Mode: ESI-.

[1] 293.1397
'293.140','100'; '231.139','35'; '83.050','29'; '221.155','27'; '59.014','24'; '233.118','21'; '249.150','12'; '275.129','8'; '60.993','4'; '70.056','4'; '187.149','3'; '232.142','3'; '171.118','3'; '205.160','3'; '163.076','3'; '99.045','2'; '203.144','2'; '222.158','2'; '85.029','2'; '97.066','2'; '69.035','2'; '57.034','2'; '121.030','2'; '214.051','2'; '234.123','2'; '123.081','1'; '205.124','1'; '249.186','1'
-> Composition C16H21O5-; not identified further. (p = 1.00). Energy setting: 27.5.
Annotated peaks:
- m/z 293.140 C16H21O5- precursor
- m/z 275.129 C16H19O4-
- m/z 249.150 C15H21O3-
- m/z 233.118 C14H17O3-
- m/z 231.139 C15H19O2-
- m/z 221.155 C14H21O2-
- m/z 205.160 C14H21O-
- m/z 203.144 C14H19O-
- m/z 187.149 C14H19-
- m/z 171.118 C13H15-
- m/z 163.076 C10H11O2-
- m/z 123.081 C8H11O-
- m/z 121.030 C7H5O2-
- m/z 99.045 C5H7O2-
- m/z 97.066 C6H9O-
- m/z 85.029 C4H5O2-
- m/z 83.050 C5H7O-
- m/z 69.035 C4H5O-
- m/z 60.993 CHO3-
- m/z 59.014 C2H3O2-
- m/z 57.034 C3H5O-

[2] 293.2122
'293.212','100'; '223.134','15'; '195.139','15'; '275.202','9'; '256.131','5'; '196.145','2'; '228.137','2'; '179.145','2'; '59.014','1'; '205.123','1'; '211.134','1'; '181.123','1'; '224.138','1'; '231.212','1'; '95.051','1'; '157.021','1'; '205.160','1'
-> [M-H]- of FA 18:3;O, C18H30O3; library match, given at the level the spectrum supports. Class: fatty acid. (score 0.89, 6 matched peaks). Energy setting: 27.5.
Annotated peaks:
- m/z 293.212 C18H29O3- precursor
- m/z 275.202 C18H27O2-
- m/z 223.134 C13H19O3-
- m/z 195.139 C12H19O2-
- m/z 179.145 C12H19O-
- m/z 59.014 C2H3O2-

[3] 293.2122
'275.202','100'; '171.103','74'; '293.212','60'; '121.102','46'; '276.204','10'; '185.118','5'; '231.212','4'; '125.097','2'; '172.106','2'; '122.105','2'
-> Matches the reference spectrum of FA 18:3;O: C18H30O3, ion [M-H]-. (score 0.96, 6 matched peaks). Energy setting: 27.5.
Annotated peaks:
- m/z 293.212 C18H29O3- precursor
- m/z 275.202 C18H27O2-
- m/z 231.212 C17H27-
- m/z 185.118 C10H17O3-
- m/z 171.103 C9H15O3-
- m/z 121.102 C9H13-

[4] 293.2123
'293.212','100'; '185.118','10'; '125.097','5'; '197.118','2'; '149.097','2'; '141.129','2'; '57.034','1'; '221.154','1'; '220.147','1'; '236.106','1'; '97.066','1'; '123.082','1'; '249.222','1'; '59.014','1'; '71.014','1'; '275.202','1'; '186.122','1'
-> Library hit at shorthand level: FA 18:3;O | C18H30O3 | [M-H]-. Belongs to fatty acid. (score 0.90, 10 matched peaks). Energy setting: 27.5.
Annotated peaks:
- m/z 293.212 C18H29O3- precursor
- m/z 275.202 C18H27O2-
- m/z 249.222 C17H29O-
- m/z 221.154 C14H21O2-
- m/z 220.147 C14H20O2-•
- m/z 197.118 C11H17O3-
- m/z 185.118 C10H17O3-
- m/z 149.097 C10H13O-
- m/z 141.129 C9H17O-
- m/z 125.097 C8H13O-

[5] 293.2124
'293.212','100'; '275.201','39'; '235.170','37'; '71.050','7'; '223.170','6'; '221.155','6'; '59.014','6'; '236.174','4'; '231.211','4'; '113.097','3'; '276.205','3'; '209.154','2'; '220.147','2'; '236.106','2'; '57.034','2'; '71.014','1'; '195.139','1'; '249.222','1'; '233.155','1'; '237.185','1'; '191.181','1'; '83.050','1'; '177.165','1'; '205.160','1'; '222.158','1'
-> Composition C18H29O3-; not identified further. Likely class: Fatty Acyls. (p = 1.00). Energy setting: 27.5.
Annotated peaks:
- m/z 293.212 C18H29O3- precursor
- m/z 275.201 C18H27O2-
- m/z 235.170 C15H23O2-
- m/z 223.170 C14H23O2-
- m/z 221.155 C14H21O2-
- m/z 209.154 C13H21O2-
- m/z 113.097 C7H13O-
- m/z 71.050 C4H7O-
- m/z 59.014 C2H3O2-
- m/z 57.034 C3H5O-

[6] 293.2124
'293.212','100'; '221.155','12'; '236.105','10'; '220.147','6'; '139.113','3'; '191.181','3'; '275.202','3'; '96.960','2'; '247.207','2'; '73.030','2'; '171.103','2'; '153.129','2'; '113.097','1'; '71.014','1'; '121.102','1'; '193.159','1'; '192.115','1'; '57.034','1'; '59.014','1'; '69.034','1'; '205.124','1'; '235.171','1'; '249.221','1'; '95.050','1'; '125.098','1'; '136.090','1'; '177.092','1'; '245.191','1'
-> Composition C18H29O3-; not identified further. (p = 1.00). Energy setting: 27.5.
Annotated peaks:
- m/z 293.212 C18H29O3- precursor
- m/z 275.202 C18H27O2-
- m/z 247.207 C17H27O-
- m/z 245.191 C17H25O-
- m/z 235.171 C15H23O2-
- m/z 221.155 C14H21O2-
- m/z 220.147 C14H20O2-•
- m/z 205.124 C13H17O2-
- m/z 191.181 C14H23-
- m/z 177.092 C11H13O2-
- m/z 171.103 C9H15O3-
- m/z 153.129 C10H17O-
- m/z 139.113 C9H15O-
- m/z 125.098 C8H13O-
- m/z 121.102 C9H13-
- m/z 113.097 C7H13O-
- m/z 95.050 C6H7O-
- m/z 73.030 C3H5O2-
- m/z 71.014 C3H3O2-
- m/z 69.034 C4H5O-
- m/z 59.014 C2H3O2-
- m/z 57.034 C3H5O-

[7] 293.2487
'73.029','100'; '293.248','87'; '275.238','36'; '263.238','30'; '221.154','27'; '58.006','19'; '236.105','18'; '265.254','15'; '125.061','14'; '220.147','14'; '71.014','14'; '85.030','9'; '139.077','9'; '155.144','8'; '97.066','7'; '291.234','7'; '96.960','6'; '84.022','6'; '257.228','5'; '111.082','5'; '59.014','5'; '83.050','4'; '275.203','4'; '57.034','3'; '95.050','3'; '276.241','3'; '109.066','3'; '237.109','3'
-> Likely formula C19H34O2 ([M-H]-, ion C19H33O2-). (p = 0.99). Energy setting: 27.5.
Annotated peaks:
- m/z 293.248 C19H33O2- precursor
- m/z 265.254 C18H33O-
- m/z 263.238 C18H31O-
- m/z 257.228 C19H29-
- m/z 221.154 C14H21O2-
- m/z 155.144 C10H19O-
- m/z 139.077 C8H11O2-
- m/z 125.061 C7H9O2-
- m/z 111.082 C7H11O-
- m/z 97.066 C6H9O-
- m/z 85.030 C4H5O2-
- m/z 83.050 C5H7O-
- m/z 73.029 C3H5O2-
- m/z 71.014 C3H3O2-
- m/z 59.014 C2H3O2-

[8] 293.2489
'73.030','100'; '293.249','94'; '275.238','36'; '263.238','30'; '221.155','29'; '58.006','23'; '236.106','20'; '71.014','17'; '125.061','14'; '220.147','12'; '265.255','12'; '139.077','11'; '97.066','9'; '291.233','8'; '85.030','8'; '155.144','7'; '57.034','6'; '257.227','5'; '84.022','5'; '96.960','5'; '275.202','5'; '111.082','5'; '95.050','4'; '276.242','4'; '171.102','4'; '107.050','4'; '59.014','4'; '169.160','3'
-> Likely formula C19H34O2 ([M-H]-, ion C19H33O2-). (p = 0.99). Energy setting: 27.5.
Annotated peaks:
- m/z 293.249 C19H33O2- precursor
- m/z 275.238 C19H31O-
- m/z 265.255 C18H33O-
- m/z 263.238 C18H31O-
- m/z 257.227 C19H29-
- m/z 221.155 C14H21O2-
- m/z 155.144 C10H19O-
- m/z 139.077 C8H11O2-
- m/z 125.061 C7H9O2-
- m/z 111.082 C7H11O-
- m/z 97.066 C6H9O-
- m/z 95.050 C6H7O-
- m/z 85.030 C4H5O2-
- m/z 73.030 C3H5O2-
- m/z 71.014 C3H3O2-
- m/z 57.034 C3H5O-

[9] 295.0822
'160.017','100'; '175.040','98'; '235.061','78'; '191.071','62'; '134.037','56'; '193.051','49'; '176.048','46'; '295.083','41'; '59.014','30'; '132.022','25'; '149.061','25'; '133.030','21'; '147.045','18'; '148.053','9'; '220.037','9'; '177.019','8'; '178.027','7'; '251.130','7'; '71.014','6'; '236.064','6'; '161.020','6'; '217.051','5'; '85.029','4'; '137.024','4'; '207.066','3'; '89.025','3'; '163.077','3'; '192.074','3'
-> Composition C14H15O7-; not identified further. Likely class: Cinnamic acids and derivatives. (p = 1.00). Energy setting: 27.5.
Annotated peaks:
- m/z 295.083 C14H15O7- precursor
- m/z 217.051 C12H9O4-
- m/z 193.051 C10H9O4-
- m/z 191.071 C11H11O3-
- m/z 177.019 C9H5O4-
- m/z 176.048 C10H8O3-•
- m/z 175.040 C10H7O3-
- m/z 149.061 C9H9O2-
- m/z 147.045 C9H7O2-
- m/z 134.037 C8H6O2-•
- m/z 133.030 C8H5O2-
- m/z 85.029 C4H5O2-
- m/z 71.014 C3H3O2-
- m/z 59.014 C2H3O2-

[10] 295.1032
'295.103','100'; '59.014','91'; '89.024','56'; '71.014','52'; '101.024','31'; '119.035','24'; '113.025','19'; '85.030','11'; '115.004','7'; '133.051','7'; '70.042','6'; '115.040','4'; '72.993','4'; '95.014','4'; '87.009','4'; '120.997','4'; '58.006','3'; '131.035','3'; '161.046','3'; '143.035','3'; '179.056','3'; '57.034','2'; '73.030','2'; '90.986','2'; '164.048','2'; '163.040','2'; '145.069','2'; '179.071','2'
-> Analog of Trehalose (OCC1OC(OC2OC(CO)C(O)C(O)C2O)C(O)C(O)C1O); mass difference -46.0055, -CH2O2. Ion C11H19O9-, neutral C11H20O9. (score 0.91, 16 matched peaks). Energy setting: 27.5.
Annotated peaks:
- m/z 295.103 C11H19O9- precursor
- m/z 179.056 C6H11O6-
- m/z 161.046 C6H9O5-
- m/z 143.035 C6H7O4-
- m/z 133.051 C5H9O4-
- m/z 131.035 C5H7O4-
- m/z 119.035 C4H7O4-
- m/z 115.040 C5H7O3-
- m/z 113.025 C5H5O3-
- m/z 101.024 C4H5O3-
- m/z 95.014 C5H3O2-
- m/z 89.024 C3H5O3-
- m/z 87.009 C3H3O3-
- m/z 85.030 C4H5O2-
- m/z 73.030 C3H5O2-
- m/z 72.993 C2HO3-
- m/z 71.014 C3H3O2-
- m/z 59.014 C2H3O2-
- m/z 57.034 C3H5O-

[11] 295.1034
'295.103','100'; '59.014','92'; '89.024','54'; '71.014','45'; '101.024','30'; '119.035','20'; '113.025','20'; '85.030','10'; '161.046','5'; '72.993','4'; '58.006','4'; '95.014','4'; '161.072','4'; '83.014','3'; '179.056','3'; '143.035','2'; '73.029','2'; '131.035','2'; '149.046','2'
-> Composition C11H19O9-; not identified further. (p = 1.00). Energy setting: 27.5.
Annotated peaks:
- m/z 295.103 C11H19O9- precursor
- m/z 161.046 C6H9O5-
- m/z 119.035 C4H7O4-
- m/z 113.025 C5H5O3-
- m/z 101.024 C4H5O3-
- m/z 89.024 C3H5O3-
- m/z 85.030 C4H5O2-
- m/z 72.993 C2HO3-
- m/z 71.014 C3H3O2-
- m/z 59.014 C2H3O2-

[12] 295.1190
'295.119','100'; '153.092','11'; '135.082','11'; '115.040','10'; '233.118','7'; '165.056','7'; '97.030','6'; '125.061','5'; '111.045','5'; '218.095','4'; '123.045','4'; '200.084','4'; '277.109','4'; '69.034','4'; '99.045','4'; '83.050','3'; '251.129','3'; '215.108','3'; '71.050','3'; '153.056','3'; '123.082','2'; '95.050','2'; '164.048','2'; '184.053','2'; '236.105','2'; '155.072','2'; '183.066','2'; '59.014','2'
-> Likely formula C15H20O6 ([M-H]-, ion C15H19O6-). (p = 0.99). Energy setting: 27.5.
Annotated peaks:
- m/z 295.119 C15H19O6- precursor
- m/z 277.109 C15H17O5-
- m/z 251.129 C14H19O4-
- m/z 236.105 C13H16O4-•
- m/z 233.118 C14H17O3-
- m/z 218.095 C13H14O3-•
- m/z 215.108 C14H15O2-
- m/z 200.084 C13H12O2-•
- m/z 184.053 C12H8O2-•
- m/z 183.066 C9H11O4-
- m/z 165.056 C9H9O3-
- m/z 164.048 C9H8O3-•
- m/z 155.072 C8H11O3-
- m/z 153.092 C9H13O2-
- m/z 153.056 C8H9O3-
- m/z 135.082 C9H11O-
- m/z 125.061 C7H9O2-
- m/z 123.082 C8H11O-
- m/z 123.045 C7H7O2-
- m/z 115.040 C5H7O3-
- m/z 111.045 C6H7O2-
- m/z 99.045 C5H7O2-
- m/z 97.030 C5H5O2-
- m/z 95.050 C6H7O-
- m/z 83.050 C5H7O-
- m/z 71.050 C4H7O-
- m/z 69.034 C4H5O-
- m/z 59.014 C2H3O2-

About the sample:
Organism listed for the study: Laurus nobilis
Acquired on: Q Exactive
Project: Reference metabolome of Laurus nobilis, several tissues, redundant spectra removed
